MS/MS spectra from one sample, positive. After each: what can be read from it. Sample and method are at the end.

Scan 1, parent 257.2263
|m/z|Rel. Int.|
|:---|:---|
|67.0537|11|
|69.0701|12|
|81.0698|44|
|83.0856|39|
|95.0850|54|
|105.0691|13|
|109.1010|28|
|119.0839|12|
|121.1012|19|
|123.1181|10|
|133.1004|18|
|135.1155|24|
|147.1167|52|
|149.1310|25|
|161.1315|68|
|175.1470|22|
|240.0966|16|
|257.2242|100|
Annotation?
Composition C19H29+; not identified further. Class: Steroids and steroid derivatives. Retention 23.2 min.
Structure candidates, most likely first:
- Androstane-3,17-diol, CC12CCC3C(CCC4CC(O)CCC43C)C1CCC2O as [M+H-2H2O]+: 17%
- CC12CCCC1C1CC=C3CC(O)CCC3(C)C1CC2 as [M+H-H2O]+: 9%
- CC12CCCC=C1CCC1C2CCC2(C)C(O)CCC12 as [M+H-H2O]+: 9%
- none of these: 65%

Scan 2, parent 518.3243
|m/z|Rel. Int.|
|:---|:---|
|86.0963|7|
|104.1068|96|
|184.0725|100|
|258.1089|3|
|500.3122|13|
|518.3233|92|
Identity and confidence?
Fragments are those of a lysophosphatidylcholine. Mass fits LPC 18:3, C26H48NO7P, as [M+H]+. Double-bond position and branching are not determined. Retention 24.2 min.

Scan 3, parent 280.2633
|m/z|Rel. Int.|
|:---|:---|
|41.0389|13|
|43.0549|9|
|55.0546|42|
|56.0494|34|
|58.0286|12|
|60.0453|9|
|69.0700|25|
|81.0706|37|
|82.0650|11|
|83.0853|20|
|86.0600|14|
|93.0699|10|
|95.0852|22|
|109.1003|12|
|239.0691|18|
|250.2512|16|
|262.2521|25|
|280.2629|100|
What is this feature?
Assigned ions: 262.2521 C18H32N+, 95.0852 C7H11+, 81.0706 C6H9+, 69.0700 C5H9+, 56.0494 C3H6N+, 55.0546 C4H7+. Composition C18H34NO+; not identified further. Retention 23.9 min.

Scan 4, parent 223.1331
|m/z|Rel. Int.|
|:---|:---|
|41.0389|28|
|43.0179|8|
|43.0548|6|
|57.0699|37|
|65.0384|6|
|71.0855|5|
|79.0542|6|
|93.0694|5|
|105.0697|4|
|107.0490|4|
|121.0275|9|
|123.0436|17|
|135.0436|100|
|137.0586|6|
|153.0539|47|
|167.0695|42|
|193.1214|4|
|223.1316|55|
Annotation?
Composition C13H19O3+; not identified further. Retention 24.5 min.

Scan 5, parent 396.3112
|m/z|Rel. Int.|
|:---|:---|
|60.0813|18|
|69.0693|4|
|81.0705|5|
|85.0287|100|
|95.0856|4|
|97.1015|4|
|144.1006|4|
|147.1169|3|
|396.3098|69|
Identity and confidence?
Peaks explained: 85.0287 C4H5O2+, 81.0705 C6H9+, 60.0813 C3H10N+. Composition C23H42NO4+; not identified further. Retention 23.9 min.

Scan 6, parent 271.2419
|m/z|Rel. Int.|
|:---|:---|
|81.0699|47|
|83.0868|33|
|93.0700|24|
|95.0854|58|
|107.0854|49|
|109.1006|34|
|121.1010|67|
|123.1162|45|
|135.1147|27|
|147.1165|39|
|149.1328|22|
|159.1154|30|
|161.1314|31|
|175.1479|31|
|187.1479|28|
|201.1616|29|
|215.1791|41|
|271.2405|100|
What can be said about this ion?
Assigned ions: 121.1010 C9H13+, 107.0854 C8H11+, 95.0854 C7H11+. Composition C20H31+; not identified further. Retention 24.8 min.

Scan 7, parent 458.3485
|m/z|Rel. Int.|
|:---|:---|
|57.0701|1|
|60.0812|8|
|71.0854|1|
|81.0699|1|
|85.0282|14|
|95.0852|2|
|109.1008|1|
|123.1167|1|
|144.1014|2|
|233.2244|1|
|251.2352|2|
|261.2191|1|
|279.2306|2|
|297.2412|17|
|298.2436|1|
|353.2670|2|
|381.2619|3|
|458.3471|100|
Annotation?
Fragments: 297.2412 C18H33O3+, 85.0282 C4H5O2+, 60.0812 C3H10N+. Level 3: CAR 18:1;O2 | C25H47NO6 | [M+H]+. The places of the oxygens and of any double bond are not determined. Retention 23.8 min.

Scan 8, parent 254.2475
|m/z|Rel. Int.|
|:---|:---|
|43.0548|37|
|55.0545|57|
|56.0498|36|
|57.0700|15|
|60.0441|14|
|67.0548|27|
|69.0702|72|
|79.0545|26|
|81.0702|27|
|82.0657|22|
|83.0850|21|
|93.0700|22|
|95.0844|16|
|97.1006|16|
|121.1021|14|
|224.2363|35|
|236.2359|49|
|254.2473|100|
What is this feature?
Assigned ions: 236.2359 C16H30N+, 69.0702 C5H9+, 55.0545 C4H7+. Composition C16H32NO+; not identified further. Retention 23.1 min.

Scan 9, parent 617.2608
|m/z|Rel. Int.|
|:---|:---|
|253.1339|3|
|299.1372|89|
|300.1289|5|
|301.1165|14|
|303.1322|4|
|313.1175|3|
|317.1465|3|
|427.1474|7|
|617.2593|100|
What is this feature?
Fragments: 427.1474 C22H23N2O7+, 303.1322 C16H19N2O4+, 301.1165 C16H17N2O4+, 299.1372 C17H19N2O3+. C33H37N4O8+; most likely C33H36N4O8 as [M+H]+. No structure assigned. Retention 23.1 min.
Structure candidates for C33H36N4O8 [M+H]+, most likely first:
- C=CC1=C(C)C(=Cc2[nH]c(Cc3[nH]c(C=C4NC(=O)C(C)C4=CC(=O)O)c(C)c3CCC(=O)O)c(CCC(=O)O)c2C)NC1=O (in silico): 6%
- CC(=O)c1c(O)[nH]c(C=C2N=C(CC3=NC(=Cc4[nH]c(O)c(C(C)=O)c4C)C(C)=C3CCC(=O)O)C(CCC(=O)O)=C2C)c1C: 5%
- C=CC1=C(C)C(=O)NC1=Cc1[nH]c(Cc2[nH]c(C=C3NC(=O)C(CC(=O)O)=C3C)c(C)c2CCC(=O)O)c(CCC(=O)O)c1C (in silico): 3%
- none of these: 86%

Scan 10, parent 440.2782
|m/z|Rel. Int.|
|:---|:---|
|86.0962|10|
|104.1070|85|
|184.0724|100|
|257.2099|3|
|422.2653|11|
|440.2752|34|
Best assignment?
Lipid: LPC 12:0 (C20H42NO7P, [M+H]+). Retention 24.1 min.

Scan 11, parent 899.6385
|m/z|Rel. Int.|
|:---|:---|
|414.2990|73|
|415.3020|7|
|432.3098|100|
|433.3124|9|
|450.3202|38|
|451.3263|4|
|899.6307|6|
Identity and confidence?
Fragment formulas: 450.3202 C26H44NO5+, 432.3098 C26H42NO4+, 414.2990 C26H40NO3+. Composition C52H87N2O10+; not identified further. Retention 24.6 min.

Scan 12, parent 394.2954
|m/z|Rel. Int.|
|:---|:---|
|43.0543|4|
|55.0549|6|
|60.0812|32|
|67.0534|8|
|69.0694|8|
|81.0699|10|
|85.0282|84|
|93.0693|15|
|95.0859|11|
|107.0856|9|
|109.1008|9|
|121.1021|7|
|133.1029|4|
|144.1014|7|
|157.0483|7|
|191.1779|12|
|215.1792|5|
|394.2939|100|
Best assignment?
Level 3: CAR 16:3 | C23H39NO4 | [M+H]+. Double-bond position and branching are not determined. Retention 23.3 min.

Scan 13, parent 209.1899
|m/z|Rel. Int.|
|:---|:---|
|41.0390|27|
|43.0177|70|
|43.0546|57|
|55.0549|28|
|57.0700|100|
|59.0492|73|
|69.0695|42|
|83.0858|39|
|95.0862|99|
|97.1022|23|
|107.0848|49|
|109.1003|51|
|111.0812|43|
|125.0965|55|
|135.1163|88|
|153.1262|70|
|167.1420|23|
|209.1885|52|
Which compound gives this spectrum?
Composition C14H25O+; not identified further. Retention 24.1 min.

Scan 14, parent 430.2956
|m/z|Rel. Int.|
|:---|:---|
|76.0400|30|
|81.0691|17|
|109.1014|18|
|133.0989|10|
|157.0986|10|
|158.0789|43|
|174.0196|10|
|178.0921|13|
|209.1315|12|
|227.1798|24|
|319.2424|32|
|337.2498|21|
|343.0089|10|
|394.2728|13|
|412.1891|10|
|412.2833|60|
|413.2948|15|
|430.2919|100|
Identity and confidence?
Fragments: 412.2833 C26H38NO3+, 319.2424 C24H31+. Composition C26H40NO4+; not identified further. Retention 23.1 min.

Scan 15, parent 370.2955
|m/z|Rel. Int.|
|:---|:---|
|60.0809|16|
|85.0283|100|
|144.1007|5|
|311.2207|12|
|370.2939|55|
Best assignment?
Lipid: CAR 14:1 (C21H39NO4, [M+H]+). Retention 23.7 min.

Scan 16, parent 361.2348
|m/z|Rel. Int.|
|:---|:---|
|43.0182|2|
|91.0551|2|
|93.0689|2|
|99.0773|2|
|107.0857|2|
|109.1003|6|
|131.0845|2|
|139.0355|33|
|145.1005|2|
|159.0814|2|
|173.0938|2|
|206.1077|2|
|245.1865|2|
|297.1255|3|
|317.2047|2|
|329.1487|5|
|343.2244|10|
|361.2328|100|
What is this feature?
C20H34NaO4+; most likely C20H34O4 as [M+Na]+. No structure assigned. Retention 23.6 min.

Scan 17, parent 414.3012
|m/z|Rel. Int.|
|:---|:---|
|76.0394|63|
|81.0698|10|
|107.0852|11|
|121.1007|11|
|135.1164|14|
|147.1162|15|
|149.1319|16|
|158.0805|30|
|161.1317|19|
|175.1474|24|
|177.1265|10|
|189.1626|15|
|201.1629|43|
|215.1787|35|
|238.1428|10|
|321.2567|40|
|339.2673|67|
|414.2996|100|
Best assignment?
Fragments: 339.2673 C24H35O+, 76.0394 C2H6NO2+. Composition C26H40NO3+; not identified further. May be an in-source fragment. Possibly an in-source product of scan 11. Retention 24.6 min.

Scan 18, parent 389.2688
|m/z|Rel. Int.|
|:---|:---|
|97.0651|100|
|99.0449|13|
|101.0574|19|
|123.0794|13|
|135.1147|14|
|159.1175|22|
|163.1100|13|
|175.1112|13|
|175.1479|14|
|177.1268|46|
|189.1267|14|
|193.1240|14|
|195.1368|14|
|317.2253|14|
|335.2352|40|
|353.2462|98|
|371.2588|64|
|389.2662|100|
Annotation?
Fragment formulas: 371.2588 C24H35O3+, 353.2462 C24H33O2+, 335.2352 C24H31O+, 177.1268 C12H17O+, 159.1175 C12H15+, 97.0651 C6H9O+. Composition C24H37O4+; not identified further. Retention 24.0 min.

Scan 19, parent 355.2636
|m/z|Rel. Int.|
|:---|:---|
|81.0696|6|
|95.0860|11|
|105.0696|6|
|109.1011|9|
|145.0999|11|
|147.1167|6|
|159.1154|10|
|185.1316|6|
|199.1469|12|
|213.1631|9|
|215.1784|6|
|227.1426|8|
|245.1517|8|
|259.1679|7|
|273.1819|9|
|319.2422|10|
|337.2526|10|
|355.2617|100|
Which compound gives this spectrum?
Composition C24H35O2+; not identified further. Retention 24.7 min.

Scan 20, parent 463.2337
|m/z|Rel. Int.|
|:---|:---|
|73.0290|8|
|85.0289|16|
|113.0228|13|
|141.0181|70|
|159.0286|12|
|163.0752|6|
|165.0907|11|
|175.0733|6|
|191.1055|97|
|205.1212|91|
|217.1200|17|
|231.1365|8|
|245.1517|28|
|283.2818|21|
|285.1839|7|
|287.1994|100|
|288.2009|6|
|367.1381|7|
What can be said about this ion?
Fragment formulas: 287.1994 C19H27O2+, 205.1212 C13H17O2+, 191.1055 C12H15O2+, 141.0181 C6H5O4+. Composition C25H35O8+; not identified further. Retention 24.5 min.

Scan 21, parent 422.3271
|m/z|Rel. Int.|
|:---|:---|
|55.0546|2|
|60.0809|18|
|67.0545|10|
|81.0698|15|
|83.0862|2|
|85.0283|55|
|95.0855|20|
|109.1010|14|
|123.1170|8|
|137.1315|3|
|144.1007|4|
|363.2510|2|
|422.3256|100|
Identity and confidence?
Peaks explained: 95.0855 C7H11+, 85.0283 C4H5O2+. acylcarnitine; CAR 18:3; C25H43NO4; [M+H]+. Retention 24.7 min.

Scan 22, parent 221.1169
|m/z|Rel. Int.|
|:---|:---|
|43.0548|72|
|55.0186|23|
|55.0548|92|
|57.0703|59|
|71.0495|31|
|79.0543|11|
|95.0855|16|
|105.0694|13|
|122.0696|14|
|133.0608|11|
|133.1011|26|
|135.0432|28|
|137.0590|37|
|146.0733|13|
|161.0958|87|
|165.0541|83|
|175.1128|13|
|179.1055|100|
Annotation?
Composition C13H17O3+; not identified further. Retention 23.4 min.

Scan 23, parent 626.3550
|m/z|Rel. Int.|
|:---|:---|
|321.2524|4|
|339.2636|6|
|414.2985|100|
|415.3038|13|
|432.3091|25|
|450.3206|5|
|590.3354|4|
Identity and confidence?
Peaks explained: 450.3206 C26H44NO5+, 432.3091 C26H42NO4+, 414.2985 C26H40NO3+. C32H52NO11+; most likely C32H51NO11 as [M+H]+. No structure assigned. Retention 23.6 min.
Structure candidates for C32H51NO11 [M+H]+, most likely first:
- CC(CCC(=O)NCC(=O)O)C1CCC2C3CCC4CC(OC5OC(C(=O)O)C(O)C(O)C5O)CCC4(C)C3CC(O)C12C (in silico): 17%
- Glycochenodeoxycholic acid 3-glucuronide, CC(CCC(=O)NCC(=O)O)C1CCC2C3C(O)CC4CC(OC5OC(C(=O)O)C(O)C(O)C5O)CCC4(C)C3CCC12C: 15%
- none of these: 68%

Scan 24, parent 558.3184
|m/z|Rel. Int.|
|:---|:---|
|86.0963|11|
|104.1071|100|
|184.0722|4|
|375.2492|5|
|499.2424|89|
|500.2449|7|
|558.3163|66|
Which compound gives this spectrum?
Assigned ions: 499.2424 C23H41NaO8P+, 104.1071 C5H14NO+, 86.0963 C5H12N+. C26H50NNaO8P+; most likely C26H50NO8P as [M+Na]+. No structure assigned. Retention 24.1 min.

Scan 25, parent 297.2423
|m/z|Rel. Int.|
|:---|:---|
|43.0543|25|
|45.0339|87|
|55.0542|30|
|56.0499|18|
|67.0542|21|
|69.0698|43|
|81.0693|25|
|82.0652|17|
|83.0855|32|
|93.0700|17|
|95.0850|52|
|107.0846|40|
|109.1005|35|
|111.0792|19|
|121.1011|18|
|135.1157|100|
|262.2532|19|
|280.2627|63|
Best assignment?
Composition C18H33O3+; not identified further. Retention 23.9 min.

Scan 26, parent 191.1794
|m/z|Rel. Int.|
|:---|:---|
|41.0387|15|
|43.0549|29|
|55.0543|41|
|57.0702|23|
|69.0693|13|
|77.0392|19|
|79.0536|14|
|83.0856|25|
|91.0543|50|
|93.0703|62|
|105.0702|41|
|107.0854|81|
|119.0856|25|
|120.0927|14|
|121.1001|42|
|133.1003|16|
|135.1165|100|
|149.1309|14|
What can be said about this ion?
Composition C14H23+; not identified further. Retention 23.5 min.

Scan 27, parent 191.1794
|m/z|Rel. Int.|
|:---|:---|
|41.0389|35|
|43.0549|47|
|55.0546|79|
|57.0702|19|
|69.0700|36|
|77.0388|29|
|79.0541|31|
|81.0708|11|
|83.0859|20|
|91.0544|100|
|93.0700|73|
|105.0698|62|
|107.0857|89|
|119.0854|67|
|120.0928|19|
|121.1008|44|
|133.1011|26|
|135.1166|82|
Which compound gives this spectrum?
Composition C14H23+; not identified further. Retention 24.1 min.

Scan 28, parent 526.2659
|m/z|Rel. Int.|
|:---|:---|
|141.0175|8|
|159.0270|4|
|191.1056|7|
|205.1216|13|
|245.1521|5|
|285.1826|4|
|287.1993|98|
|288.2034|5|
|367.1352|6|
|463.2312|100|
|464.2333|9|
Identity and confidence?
C26H40NO10+; most likely C26H36O10 as [M+NH4]+. No structure assigned. Retention 24.5 min.

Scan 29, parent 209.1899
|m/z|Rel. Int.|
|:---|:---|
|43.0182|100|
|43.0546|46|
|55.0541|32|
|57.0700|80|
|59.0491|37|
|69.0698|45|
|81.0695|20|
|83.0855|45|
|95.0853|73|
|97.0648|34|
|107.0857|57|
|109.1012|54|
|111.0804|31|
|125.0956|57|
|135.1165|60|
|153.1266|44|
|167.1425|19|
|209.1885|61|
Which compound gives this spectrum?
Fragment formulas: 95.0853 C7H11+, 57.0700 C4H9+, 43.0182 C2H3O+. Composition C14H25O+; not identified further. Retention 23.5 min.

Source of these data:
Species: Homo sapiens
Acquired on: 6545 Q-TOF LC/MS
Study: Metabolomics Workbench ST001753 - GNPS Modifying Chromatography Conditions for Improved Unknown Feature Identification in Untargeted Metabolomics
